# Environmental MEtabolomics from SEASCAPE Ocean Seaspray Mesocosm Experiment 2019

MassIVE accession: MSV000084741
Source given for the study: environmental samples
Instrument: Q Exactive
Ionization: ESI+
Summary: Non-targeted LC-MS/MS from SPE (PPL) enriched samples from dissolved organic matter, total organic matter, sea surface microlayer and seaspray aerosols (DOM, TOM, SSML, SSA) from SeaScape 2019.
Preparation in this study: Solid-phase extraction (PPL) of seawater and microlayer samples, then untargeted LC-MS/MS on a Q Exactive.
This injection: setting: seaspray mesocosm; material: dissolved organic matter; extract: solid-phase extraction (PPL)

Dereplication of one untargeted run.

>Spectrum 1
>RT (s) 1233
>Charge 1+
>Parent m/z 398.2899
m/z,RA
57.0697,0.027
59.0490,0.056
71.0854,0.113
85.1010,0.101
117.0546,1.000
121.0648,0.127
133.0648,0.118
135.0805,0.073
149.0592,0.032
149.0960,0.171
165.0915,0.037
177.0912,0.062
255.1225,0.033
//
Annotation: The ion is C22H40NO5+. Likely class: Phenol ethers.
Peak assignments: 177.0912 C11H13O2+; 149.0960 C10H13O+; 135.0805 C9H11O+; 133.0648 C9H9O+; 121.0648 C8H9O+; 117.0546 C5H9O3+; 85.1010 C6H13+; 71.0854 C5H11+; 59.0490 C3H7O+

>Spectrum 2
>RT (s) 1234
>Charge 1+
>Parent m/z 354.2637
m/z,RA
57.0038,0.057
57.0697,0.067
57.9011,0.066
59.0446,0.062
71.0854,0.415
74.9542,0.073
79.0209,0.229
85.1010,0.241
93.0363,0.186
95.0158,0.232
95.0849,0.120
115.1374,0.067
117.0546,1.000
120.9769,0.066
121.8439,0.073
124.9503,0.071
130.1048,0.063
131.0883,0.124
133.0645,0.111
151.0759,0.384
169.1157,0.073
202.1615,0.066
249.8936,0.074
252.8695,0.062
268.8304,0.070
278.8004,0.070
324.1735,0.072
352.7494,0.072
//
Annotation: The ion is C20H36NO4+.
Peak assignments: 151.0759 C9H11O2+; 133.0645 C9H9O+; 117.0546 C5H9O3+; 95.0849 C7H11+; 85.1010 C6H13+; 71.0854 C5H11+; 57.0697 C4H9+

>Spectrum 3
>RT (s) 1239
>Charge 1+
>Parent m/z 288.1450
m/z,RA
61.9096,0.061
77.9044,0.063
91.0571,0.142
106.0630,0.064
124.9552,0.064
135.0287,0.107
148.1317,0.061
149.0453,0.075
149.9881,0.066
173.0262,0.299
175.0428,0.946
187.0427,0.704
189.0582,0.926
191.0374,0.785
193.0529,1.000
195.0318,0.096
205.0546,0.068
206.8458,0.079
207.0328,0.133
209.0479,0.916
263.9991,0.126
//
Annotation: Unknown.

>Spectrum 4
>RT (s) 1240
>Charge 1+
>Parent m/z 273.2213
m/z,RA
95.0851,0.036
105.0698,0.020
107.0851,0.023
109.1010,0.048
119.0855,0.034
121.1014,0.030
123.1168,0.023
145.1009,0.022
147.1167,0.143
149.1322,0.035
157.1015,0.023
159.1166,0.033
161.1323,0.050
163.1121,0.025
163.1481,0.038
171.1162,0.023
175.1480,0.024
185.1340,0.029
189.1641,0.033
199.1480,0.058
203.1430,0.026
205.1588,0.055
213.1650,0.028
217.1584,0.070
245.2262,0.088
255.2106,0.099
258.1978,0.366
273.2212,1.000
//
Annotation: The ion is C19H29O+.
Peak assignments: 273.2212 C19H29O+ (precursor); 258.1978 C18H26O+•; 255.2106 C19H27+; 245.2262 C18H29+; 217.1584 C15H21O+; 205.1588 C14H21O+; 203.1430 C14H19O+; 199.1480 C15H19+; 189.1641 C14H21+; 175.1480 C13H19+; 171.1162 C13H15+; 163.1481 C12H19+; 163.1121 C11H15O+; 161.1323 C12H17+; 159.1166 C12H15+; 157.1015 C12H13+; 149.1322 C11H17+; 147.1167 C11H15+; 145.1009 C11H13+; 123.1168 C9H15+; 121.1014 C9H13+; 119.0855 C9H11+; 109.1010 C8H13+; 107.0851 C8H11+; 105.0698 C8H9+; 95.0851 C7H11+

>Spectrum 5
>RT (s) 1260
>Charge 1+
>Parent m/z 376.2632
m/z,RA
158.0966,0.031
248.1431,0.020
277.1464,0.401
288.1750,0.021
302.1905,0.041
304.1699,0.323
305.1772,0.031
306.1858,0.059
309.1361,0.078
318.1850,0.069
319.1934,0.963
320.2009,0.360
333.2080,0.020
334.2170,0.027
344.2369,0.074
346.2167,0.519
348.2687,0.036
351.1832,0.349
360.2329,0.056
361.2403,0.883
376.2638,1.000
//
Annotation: The ion is C26H34NO+.
Peak assignments: 376.2638 C26H34NO+ (precursor); 361.2403 C25H31NO+•; 346.2167 C24H28NO+; 344.2369 C25H30N+; 320.2009 C22H26NO+; 319.1934 C22H25NO+•; 318.1850 C22H24NO+; 306.1858 C21H24NO+; 304.1699 C21H22NO+; 302.1905 C22H24N+; 277.1464 C19H19NO+•

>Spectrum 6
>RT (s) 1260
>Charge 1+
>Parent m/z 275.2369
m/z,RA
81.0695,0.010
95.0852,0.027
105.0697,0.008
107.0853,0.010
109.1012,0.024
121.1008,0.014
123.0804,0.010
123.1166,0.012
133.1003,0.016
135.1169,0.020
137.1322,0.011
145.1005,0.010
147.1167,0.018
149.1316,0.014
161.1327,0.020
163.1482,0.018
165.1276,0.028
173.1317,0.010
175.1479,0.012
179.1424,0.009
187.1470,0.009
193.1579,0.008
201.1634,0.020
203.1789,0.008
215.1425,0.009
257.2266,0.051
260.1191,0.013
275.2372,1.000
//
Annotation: The ion is C19H31O+.
Peak assignments: 275.2372 C19H31O+ (precursor); 257.2266 C19H29+; 203.1789 C15H23+; 201.1634 C15H21+; 193.1579 C13H21O+; 187.1470 C14H19+; 179.1424 C12H19O+; 175.1479 C13H19+; 173.1317 C13H17+; 165.1276 C11H17O+; 163.1482 C12H19+; 161.1327 C12H17+; 149.1316 C11H17+; 147.1167 C11H15+; 145.1005 C11H13+; 137.1322 C10H17+; 135.1169 C10H15+; 133.1003 C10H13+; 123.1166 C9H15+; 123.0804 C8H11O+; 121.1008 C9H13+; 109.1012 C8H13+; 107.0853 C8H11+; 105.0697 C8H9+; 95.0852 C7H11+; 81.0695 C6H9+

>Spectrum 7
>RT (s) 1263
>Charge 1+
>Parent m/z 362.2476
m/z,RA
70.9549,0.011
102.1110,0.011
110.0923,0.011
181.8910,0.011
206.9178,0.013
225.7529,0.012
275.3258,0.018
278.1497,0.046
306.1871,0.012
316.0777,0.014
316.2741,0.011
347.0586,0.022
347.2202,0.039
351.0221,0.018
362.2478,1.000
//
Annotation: Not annotated.

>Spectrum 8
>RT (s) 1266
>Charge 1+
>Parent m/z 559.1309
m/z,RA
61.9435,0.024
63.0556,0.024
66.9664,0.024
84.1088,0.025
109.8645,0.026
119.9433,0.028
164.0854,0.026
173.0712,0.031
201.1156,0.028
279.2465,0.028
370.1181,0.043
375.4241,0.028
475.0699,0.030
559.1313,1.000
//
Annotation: Unassigned.

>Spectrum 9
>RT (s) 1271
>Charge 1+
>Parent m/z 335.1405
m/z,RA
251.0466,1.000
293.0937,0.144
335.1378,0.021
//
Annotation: Likely formula C18H23O4P ([M+H]+, ion C18H24O4P+). Likely class: Organic phosphoric acids and derivatives.
Peak assignments: 335.1378 C18H24O4P+ (precursor); 293.0937 C15H18O4P+; 251.0466 C12H12O4P+
Chance of each structure for C18H23O4P [M+H]+: bis(2-propan-2-ylphenyl) hydrogen phosphate, CC(C)c1ccccc1OP(=O)(O)Oc1ccccc1C(C)C: 6%; bis(4-propan-2-ylphenyl) hydrogen phosphate, CC(C)c1ccc(OP(=O)(O)Oc2ccc(C(C)C)cc2)cc1: 6%; bis(3-propan-2-ylphenyl) hydrogen phosphate, CC(C)c1cccc(OP(=O)(O)Oc2cccc(C(C)C)c2)c1: 6%; something else: 82%

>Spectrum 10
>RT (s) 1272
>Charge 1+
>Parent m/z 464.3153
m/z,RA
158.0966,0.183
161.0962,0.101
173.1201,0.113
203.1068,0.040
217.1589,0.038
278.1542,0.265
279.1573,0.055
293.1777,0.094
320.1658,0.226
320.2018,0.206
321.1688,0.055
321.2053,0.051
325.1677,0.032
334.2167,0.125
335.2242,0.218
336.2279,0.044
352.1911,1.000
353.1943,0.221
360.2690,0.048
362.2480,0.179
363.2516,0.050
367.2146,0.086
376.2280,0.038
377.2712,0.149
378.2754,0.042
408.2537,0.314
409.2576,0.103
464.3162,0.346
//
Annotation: The ion is C30H42NO3+.
Peak assignments: 464.3162 C30H42NO3+ (precursor); 408.2537 C26H34NO3+; 377.2712 C26H35NO+•; 362.2480 C25H32NO+; 360.2690 C26H34N+; 352.1911 C22H26NO3+; 335.2242 C23H29NO+•; 334.2167 C23H28NO+; 278.1542 C19H20NO+; 173.1201 C12H15N+•; 161.0962 C11H13O+; 158.0966 C11H12N+

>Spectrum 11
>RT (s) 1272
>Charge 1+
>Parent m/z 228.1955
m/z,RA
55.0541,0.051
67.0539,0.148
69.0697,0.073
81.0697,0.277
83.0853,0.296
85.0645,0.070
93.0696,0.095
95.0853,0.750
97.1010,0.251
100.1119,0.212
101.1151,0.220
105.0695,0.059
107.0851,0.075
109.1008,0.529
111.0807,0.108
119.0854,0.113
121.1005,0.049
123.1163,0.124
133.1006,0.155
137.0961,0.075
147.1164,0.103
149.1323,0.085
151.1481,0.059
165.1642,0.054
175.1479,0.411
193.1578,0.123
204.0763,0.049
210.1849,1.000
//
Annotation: The ion is C13H26NO2+.
Peak assignments: 210.1849 C13H24NO+; 193.1578 C13H21O+; 175.1479 C13H19+; 165.1642 C12H21+; 151.1481 C11H19+; 149.1323 C11H17+; 147.1164 C11H15+; 133.1006 C10H13+; 123.1163 C9H15+; 121.1005 C9H13+; 119.0854 C9H11+; 111.0807 C7H11O+; 109.1008 C8H13+; 107.0851 C8H11+; 105.0695 C8H9+; 100.1119 C6H14N+; 97.1010 C7H13+; 95.0853 C7H11+; 93.0696 C7H9+; 85.0645 C5H9O+; 83.0853 C6H11+; 81.0697 C6H9+; 69.0697 C5H9+; 67.0539 C5H7+; 55.0541 C4H7+

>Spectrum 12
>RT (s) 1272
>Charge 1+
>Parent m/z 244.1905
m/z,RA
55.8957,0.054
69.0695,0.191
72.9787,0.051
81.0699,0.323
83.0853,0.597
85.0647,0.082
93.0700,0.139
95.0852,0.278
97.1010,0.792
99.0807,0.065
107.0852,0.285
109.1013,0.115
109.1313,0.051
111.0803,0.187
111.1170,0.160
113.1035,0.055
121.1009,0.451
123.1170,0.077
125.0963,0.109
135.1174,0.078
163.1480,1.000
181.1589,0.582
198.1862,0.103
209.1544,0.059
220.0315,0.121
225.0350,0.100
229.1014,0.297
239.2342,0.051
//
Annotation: The ion is C13H26NO3+.
Peak assignments: 181.1589 C12H21O+; 163.1480 C12H19+; 135.1174 C10H15+; 125.0963 C8H13O+; 123.1170 C9H15+; 121.1009 C9H13+; 111.1170 C8H15+; 111.0803 C7H11O+; 109.1013 C8H13+; 107.0852 C8H11+; 99.0807 C6H11O+; 97.1010 C7H13+; 95.0852 C7H11+; 93.0700 C7H9+; 85.0647 C5H9O+; 83.0853 C6H11+; 81.0699 C6H9+; 69.0695 C5H9+

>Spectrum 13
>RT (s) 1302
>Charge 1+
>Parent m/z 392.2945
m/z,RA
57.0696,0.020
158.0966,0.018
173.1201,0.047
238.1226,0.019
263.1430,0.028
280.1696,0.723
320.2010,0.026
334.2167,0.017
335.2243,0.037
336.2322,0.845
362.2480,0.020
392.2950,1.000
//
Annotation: Likely formula C27H37NO ([M+H]+, ion C27H38NO+).
Peak assignments: 392.2950 C27H38NO+ (precursor); 336.2322 C23H30NO+; 280.1696 C19H22NO+

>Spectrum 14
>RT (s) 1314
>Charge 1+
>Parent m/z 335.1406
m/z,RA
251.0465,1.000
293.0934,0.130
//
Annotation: Likely formula C18H23O4P ([M+H]+, ion C18H24O4P+). Likely class: Organic phosphoric acids and derivatives.
Peak assignments: 293.0934 C15H18O4P+; 251.0465 C12H12O4P+
Chance of each structure for C18H23O4P [M+H]+: bis(2-propan-2-ylphenyl) hydrogen phosphate, CC(C)c1ccccc1OP(=O)(O)Oc1ccccc1C(C)C: 6%; bis(4-propan-2-ylphenyl) hydrogen phosphate, CC(C)c1ccc(OP(=O)(O)Oc2ccc(C(C)C)cc2)cc1: 6%; bis(3-propan-2-ylphenyl) hydrogen phosphate, CC(C)c1cccc(OP(=O)(O)Oc2cccc(C(C)C)c2)c1: 6%; something else: 82%

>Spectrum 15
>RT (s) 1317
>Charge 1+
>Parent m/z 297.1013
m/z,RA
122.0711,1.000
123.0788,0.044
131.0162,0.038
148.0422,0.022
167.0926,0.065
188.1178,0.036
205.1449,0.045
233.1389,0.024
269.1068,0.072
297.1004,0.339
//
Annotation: The ion is C12H17N4O3S+. Likely class: Diazines.
Peak assignments: 297.1004 C12H17N4O3S+ (precursor); 269.1068 C11H17N4O2S+; 205.1449 C11H17N4+; 167.0926 C7H11N4O+; 122.0711 C6H8N3+

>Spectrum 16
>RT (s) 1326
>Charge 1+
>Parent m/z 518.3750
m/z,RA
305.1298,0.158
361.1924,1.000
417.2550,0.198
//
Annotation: No confident match or formula.

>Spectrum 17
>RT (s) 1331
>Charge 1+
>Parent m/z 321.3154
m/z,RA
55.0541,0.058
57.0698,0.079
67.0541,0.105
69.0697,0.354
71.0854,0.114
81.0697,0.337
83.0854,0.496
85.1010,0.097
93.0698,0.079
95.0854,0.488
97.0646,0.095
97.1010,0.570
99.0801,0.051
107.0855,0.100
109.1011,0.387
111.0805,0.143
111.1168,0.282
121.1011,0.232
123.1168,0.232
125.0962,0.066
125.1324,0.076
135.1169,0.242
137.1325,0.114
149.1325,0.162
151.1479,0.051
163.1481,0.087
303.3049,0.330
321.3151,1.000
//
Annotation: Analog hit: FA 18:1 | [M+H-H2O]+ | delta +56.0626 | +C4H8. That gives C22H41O+. Reads as C4H8 more (longer chain).
Peak assignments: 321.3151 C22H41O+ (precursor); 303.3049 C22H39+; 163.1481 C12H19+; 151.1479 C11H19+; 149.1325 C11H17+; 137.1325 C10H17+; 135.1169 C10H15+; 125.1324 C9H17+; 125.0962 C8H13O+; 123.1168 C9H15+; 121.1011 C9H13+; 111.1168 C8H15+; 111.0805 C7H11O+; 109.1011 C8H13+; 107.0855 C8H11+; 99.0801 C6H11O+; 97.1010 C7H13+; 97.0646 C6H9O+; 95.0854 C7H11+; 93.0698 C7H9+; 85.1010 C6H13+; 83.0854 C6H11+; 81.0697 C6H9+; 71.0854 C5H11+; 69.0697 C5H9+; 67.0541 C5H7+; 57.0698 C4H9+; 55.0541 C4H7+

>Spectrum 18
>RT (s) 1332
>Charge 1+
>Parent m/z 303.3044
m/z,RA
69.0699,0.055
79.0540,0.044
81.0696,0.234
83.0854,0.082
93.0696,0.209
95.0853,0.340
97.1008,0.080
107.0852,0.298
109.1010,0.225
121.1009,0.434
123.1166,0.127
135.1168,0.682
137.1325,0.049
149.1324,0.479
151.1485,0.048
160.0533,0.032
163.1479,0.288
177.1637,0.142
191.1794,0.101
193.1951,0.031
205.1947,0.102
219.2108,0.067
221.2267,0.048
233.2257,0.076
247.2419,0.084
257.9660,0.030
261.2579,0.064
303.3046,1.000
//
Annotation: The ion is C22H39+. Possibly formed in the source.
Peak assignments: 303.3046 C22H39+ (precursor); 261.2579 C19H33+; 247.2419 C18H31+; 233.2257 C17H29+; 221.2267 C16H29+; 219.2108 C16H27+; 205.1947 C15H25+; 193.1951 C14H25+; 191.1794 C14H23+; 177.1637 C13H21+; 163.1479 C12H19+; 151.1485 C11H19+; 149.1324 C11H17+; 137.1325 C10H17+; 135.1168 C10H15+; 123.1166 C9H15+; 121.1009 C9H13+; 109.1010 C8H13+; 107.0852 C8H11+; 97.1008 C7H13+; 95.0853 C7H11+; 93.0696 C7H9+; 83.0854 C6H11+; 81.0696 C6H9+; 79.0540 C6H7+; 69.0699 C5H9+

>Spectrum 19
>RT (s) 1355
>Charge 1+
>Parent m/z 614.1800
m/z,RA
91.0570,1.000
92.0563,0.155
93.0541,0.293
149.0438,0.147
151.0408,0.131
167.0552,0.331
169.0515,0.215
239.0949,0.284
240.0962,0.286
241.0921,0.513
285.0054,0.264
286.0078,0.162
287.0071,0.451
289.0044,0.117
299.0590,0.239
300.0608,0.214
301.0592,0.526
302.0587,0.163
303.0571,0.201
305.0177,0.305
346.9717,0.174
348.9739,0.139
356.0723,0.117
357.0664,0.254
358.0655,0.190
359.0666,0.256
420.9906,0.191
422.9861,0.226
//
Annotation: No confident match or formula.

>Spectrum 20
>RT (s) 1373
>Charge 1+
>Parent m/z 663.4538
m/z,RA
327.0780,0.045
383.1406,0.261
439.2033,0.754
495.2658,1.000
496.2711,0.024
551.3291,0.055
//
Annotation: Unassigned.

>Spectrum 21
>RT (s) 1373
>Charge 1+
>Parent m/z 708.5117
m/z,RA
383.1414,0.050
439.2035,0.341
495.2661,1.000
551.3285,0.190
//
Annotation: No confident match or formula.

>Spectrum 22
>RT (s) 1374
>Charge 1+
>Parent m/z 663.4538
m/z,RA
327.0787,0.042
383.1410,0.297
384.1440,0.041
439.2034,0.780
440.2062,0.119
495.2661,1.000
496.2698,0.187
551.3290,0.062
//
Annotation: No annotation.
